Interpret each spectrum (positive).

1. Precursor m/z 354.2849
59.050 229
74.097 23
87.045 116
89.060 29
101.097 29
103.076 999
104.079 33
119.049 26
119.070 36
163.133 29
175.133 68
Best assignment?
Likely formula C17H36O6 ([M+NH4]+, ion C17H40NO6+). Likely class: Organooxygen compounds. (p = 0.95). Elutes at 0.9 min.
Candidates for C17H36O6 [M+NH4]+, with the chance of each: 42% CCCCOCCOCCOCOCCOCCOCCCC; 58% other
Peaks: 175.133 C9H19O3+ loss of C8H21NO3; 103.076 C5H11O2+; 87.045 C4H7O2+; 59.050 C3H7O+

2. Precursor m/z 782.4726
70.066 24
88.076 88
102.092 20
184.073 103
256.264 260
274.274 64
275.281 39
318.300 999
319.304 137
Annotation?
No annotation. Elutes at 1.0 min.

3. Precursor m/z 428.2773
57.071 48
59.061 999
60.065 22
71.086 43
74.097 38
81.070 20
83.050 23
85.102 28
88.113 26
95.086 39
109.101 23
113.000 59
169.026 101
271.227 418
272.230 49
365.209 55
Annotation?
No confident match or formula. Elutes at 1.0 min.

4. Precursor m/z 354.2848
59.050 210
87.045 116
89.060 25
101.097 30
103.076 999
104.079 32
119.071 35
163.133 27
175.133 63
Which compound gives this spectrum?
Likely formula C17H36O6 ([M+NH4]+, ion C17H40NO6+). (p = 0.95). Elutes at 1.0 min.
Candidates for C17H36O6 [M+NH4]+, with the chance of each: 42% CCCCOCCOCCOCOCCOCCOCCCC; 58% other
Peaks: 175.133 C9H19O3+ loss of C8H21NO3; 103.076 C5H11O2+; 87.045 C4H7O2+; 59.050 C3H7O+

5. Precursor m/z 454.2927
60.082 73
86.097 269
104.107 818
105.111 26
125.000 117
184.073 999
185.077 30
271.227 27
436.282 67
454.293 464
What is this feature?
Lipid: LPC 13:0 (C21H44NO7P, [M+H]+). Elutes at 1.1 min.
Peaks: 454.293 precursor; 436.282 C21H43NO6P+ loss of H2O; 184.073 C5H15NO4P+; 125.000 C2H6O4P+; 104.107 C5H14NO+; 86.097 C5H12N+; 60.082 C3H10N+

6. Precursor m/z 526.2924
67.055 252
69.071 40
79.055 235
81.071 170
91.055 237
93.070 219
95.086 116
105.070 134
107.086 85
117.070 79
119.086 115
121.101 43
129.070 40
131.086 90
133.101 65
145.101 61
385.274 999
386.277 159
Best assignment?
[M+H]+ of LPE 22:6, C27H44NO7P (rule-based lipid annotation). Elutes at 1.2 min.
Peaks: 145.101 C11H13+; 133.101 C10H13+; 131.086 C10H11+; 129.070 C10H9+; 121.101 C9H13+; 119.086 C9H11+; 117.070 C9H9+; 107.086 C8H11+; 105.070 C8H9+; 95.086 C7H11+; 93.070 C7H9+; 91.055 C7H7+; 81.071 C6H9+; 79.055 C6H7+; 69.071 C5H9+; 67.055 C5H7+

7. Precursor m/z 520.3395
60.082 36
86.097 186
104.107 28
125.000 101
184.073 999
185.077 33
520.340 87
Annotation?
Lipid: LPC 18:2 (C26H50NO7P, [M+H]+). Elutes at 1.2 min.
Peaks: 520.340 precursor; 184.073 C5H15NO4P+; 125.000 C2H6O4P+; 86.097 C5H12N+

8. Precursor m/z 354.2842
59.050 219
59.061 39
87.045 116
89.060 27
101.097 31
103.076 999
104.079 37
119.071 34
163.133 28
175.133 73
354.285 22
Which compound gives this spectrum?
Likely formula C17H36O6 ([M+NH4]+, ion C17H40NO6+). (p = 0.95). Elutes at 1.2 min.
Candidates for C17H36O6 [M+NH4]+, with the chance of each: 42% CCCCOCCOCCOCOCCOCCOCCCC; 58% other
Peaks: 354.285 precursor; 175.133 C9H19O3+ loss of C8H21NO3; 103.076 C5H11O2+; 87.045 C4H7O2+; 59.050 C3H7O+

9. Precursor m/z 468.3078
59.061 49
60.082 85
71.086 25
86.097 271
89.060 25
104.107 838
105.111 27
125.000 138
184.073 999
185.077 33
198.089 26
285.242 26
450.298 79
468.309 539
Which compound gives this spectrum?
Fragments are those of a lysophosphatidylcholine. Mass fits LPC 14:0, C22H46NO7P, as [M+H]+. Elutes at 1.2 min.
Peaks: 468.309 precursor; 450.298 C22H45NO6P+ loss of H2O; 184.073 C5H15NO4P+; 125.000 C2H6O4P+; 104.107 C5H14NO+; 86.097 C5H12N+; 60.082 C3H10N+

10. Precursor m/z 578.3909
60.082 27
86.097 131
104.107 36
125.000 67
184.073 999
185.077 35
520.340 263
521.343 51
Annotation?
Unknown. Elutes at 1.2 min.

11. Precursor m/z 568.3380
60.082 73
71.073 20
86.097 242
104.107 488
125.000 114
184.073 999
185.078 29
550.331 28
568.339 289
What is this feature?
LPC 22:6, C30H50NO7P, [M+H]+; lysophosphatidylcholine by its class-specific fragments. Elutes at 1.3 min.
Peaks: 568.339 precursor; 184.073 C5H15NO4P+; 125.000 C2H6O4P+; 104.107 C5H14NO+; 86.097 C5H12N+; 60.082 C3H10N+

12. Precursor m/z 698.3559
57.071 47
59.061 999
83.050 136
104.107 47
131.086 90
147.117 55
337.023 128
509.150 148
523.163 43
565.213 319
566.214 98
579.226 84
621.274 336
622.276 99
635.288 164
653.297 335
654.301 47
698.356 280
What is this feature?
Best formula C38H42F3N9O as [M+H]+; not identified further. Elutes at 1.3 min.
Peaks: 698.356 precursor; 653.297 C36H36F3N8O+ loss of C2H7N; 635.288 C36H34F3N8+ loss of C2H9NO; 621.274 C35H32F3N8+ loss of C3H11NO; 565.213 C33H26F3N5O+•; 509.150 C29H18F3N5O+•; 147.117 C11H15+; 131.086 C10H11+; 104.107 C5H14NO+; 83.050 C5H7O+; 59.061 C2H7N2+; 57.071 C4H9+

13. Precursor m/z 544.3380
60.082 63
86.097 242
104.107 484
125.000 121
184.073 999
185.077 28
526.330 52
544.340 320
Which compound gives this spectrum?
Level 3: LPC 20:4 | C28H50NO7P | [M+H]+. Elutes at 1.3 min.
Peaks: 544.340 precursor; 526.330 C28H49NO6P+ loss of H2O; 184.073 C5H15NO4P+; 125.000 C2H6O4P+; 104.107 C5H14NO+; 86.097 C5H12N+; 60.082 C3H10N+

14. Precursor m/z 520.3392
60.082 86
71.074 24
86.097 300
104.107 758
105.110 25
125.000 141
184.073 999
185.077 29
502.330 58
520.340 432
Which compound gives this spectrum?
lysophosphatidylcholine; LPC 18:2; C26H50NO7P; [M+H]+. Elutes at 1.3 min.
Peaks: 520.340 precursor; 502.330 C26H49NO6P+ loss of H2O; 184.073 C5H15NO4P+; 125.000 C2H6O4P+; 104.107 C5H14NO+; 86.097 C5H12N+; 60.082 C3H10N+

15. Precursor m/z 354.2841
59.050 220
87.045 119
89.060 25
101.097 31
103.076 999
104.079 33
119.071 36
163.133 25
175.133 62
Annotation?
Likely formula C17H36O6 ([M+NH4]+, ion C17H40NO6+). Likely class: Organooxygen compounds. (p = 0.95). Elutes at 1.3 min.
Candidates for C17H36O6 [M+NH4]+, with the chance of each: 42% CCCCOCCOCCOCOCCOCCOCCCC; 58% other
Peaks: 175.133 C9H19O3+ loss of C8H21NO3; 103.076 C5H11O2+; 87.045 C4H7O2+; 59.050 C3H7O+

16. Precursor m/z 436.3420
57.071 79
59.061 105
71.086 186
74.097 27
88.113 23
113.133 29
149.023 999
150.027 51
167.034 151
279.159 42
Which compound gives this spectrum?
Likely formula C26H42O4 ([M+NH4]+, ion C26H46NO4+). Likely class: Benzene and substituted derivatives. (p = 0.96). Elutes at 1.4 min.
Peaks: 279.159 C16H23O4+ loss of C10H23N; 167.034 C8H7O4+; 149.023 C8H5O3+; 71.086 C5H11+; 57.071 C4H9+

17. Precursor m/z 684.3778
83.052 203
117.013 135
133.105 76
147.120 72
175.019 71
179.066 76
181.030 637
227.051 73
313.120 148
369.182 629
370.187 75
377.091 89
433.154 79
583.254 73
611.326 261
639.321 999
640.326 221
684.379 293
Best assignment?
No annotation. Elutes at 1.5 min.

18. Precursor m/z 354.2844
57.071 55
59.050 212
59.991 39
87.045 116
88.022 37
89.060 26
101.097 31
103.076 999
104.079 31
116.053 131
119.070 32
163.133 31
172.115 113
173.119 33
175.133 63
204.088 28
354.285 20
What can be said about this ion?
Likely formula C17H36O6 ([M+NH4]+, ion C17H40NO6+). (p = 0.92). Elutes at 1.5 min.
Candidates for C17H36O6 [M+NH4]+, with the chance of each: 42% CCCCOCCOCCOCOCCOCCOCCCC; 58% other
Peaks: 354.285 precursor; 175.133 C9H19O3+ loss of C8H21NO3; 103.076 C5H11O2+; 87.045 C4H7O2+; 59.050 C3H7O+; 57.071 C4H9+

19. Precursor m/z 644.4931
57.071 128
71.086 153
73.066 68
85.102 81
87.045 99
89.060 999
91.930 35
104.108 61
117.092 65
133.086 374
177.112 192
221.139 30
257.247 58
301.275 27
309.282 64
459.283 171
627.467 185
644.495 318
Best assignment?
The ion is C32H70NO11+. (p = 1.00). Elutes at 1.5 min.
Peaks: 644.495 precursor; 627.467 C32H67O11+ loss of NH3; 459.283 C20H43O11+ loss of C12H27N; 257.247 C16H33O2+; 177.112 C8H17O4+; 133.086 C6H13O3+; 117.092 C6H13O2+; 89.060 C4H9O2+; 87.045 C4H7O2+; 85.102 C6H13+; 73.066 C4H9O+; 71.086 C5H11+; 57.071 C4H9+

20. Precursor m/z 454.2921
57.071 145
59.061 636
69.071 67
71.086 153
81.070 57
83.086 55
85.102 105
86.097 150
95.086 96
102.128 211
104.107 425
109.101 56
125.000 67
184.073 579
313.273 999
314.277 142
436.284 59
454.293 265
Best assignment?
The ion is C21H45NO7P+. (p = 1.00). Elutes at 1.6 min.
Peaks: 454.293 precursor; 436.284 C21H43NO6P+ loss of H2O; 313.273 C19H37O3+ loss of C2H8NO4P; 184.073 C5H15NO4P+; 125.000 C2H6O4P+; 109.101 C8H13+; 104.107 C5H14NO+; 102.128 C6H16N+; 95.086 C7H11+; 86.097 C5H12N+; 85.102 C6H13+; 83.086 C6H11+; 81.070 C6H9+; 71.086 C5H11+; 69.071 C5H9+; 57.071 C4H9+

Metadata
Source: Homo sapiens
Extract: chloroform/methanol (2:1)
Material: plasma
Project: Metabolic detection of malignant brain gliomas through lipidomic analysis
